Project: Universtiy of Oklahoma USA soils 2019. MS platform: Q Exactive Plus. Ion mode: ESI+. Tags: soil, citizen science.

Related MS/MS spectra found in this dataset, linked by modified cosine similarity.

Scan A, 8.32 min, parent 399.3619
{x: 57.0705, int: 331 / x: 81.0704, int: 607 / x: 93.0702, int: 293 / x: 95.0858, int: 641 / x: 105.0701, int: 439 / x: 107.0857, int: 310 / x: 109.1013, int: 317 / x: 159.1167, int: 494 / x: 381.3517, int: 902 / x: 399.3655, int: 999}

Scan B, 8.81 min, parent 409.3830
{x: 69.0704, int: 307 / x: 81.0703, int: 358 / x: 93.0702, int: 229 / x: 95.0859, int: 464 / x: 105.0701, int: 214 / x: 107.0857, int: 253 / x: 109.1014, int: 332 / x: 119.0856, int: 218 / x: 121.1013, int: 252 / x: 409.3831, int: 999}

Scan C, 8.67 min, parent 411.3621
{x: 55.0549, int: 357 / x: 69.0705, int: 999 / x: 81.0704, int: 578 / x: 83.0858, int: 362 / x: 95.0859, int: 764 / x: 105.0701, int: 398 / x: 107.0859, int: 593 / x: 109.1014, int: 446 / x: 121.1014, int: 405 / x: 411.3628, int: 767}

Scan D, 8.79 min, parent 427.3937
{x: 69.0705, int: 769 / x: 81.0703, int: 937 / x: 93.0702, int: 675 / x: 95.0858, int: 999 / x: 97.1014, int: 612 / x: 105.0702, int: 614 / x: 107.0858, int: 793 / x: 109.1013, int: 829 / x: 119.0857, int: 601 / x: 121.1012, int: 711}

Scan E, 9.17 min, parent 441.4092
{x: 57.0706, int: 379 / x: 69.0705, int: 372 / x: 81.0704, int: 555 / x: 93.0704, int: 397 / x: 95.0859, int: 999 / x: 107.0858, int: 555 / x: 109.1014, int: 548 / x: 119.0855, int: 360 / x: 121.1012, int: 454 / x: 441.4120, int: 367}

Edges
D vs C: delta m/z 16.0316, +CH4
D vs B: delta m/z 18.0107, +H2O
E vs D: delta m/z 14.0155, +CH2
D vs A: delta m/z 28.0318, +C2H4

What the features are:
D: Peaks explained: 109.1013 C8H13+, 107.0858 C8H11+, 95.0858 C7H11+, 81.0703 C6H9+. [M+H]+ of C30H50O. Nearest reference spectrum 3-Epilupeol, C12CCC3C4(C)CCC(O)C(C)(C)C4CCC3(C)C1(C)CCC1(C)CCC(C(=C)C)C21; the fit is partial, so an isomer is as likely. The spectrum does not separate it from lanosterol (CC(C)=CCCC(C)C1CCC2(C)C3=C(CCC12C)C1(C)CCC(O)C(C)(C)C1CC3). Class: Prenol lipids.
C: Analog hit: Dipterocarpol | CC(C)=CCCC(C)(O)C1CCC2(C)C1CCC1C3(C)CCC(=O)C(C)(C)C3CCC12C | [M+H-H2O]+ | delta -14.0157 | -CH2. That gives C29H47O+. The scaffold is a hypothesis.
B: Peaks explained: 109.1014 C8H13+, 95.0859 C7H11+, 81.0703 C6H9+. Ion formula C30H49+; adduct and structure open. Confidence 1.00.
E: C31H53O+; most likely C31H52O as [M+H]+. No structure assigned. Class: Prenol lipids. Confidence 0.71.
A: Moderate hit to Brassicasterol, CC(C)C(C)C=CC(C)C1CCC2C3CC=C4CC(O)CCC4(C)C3CCC12C; C28H46O as [M+H]+. The formula is firmer than the structure. Belongs to Lipids and lipid-like molecules / Steroids and steroid derivatives.
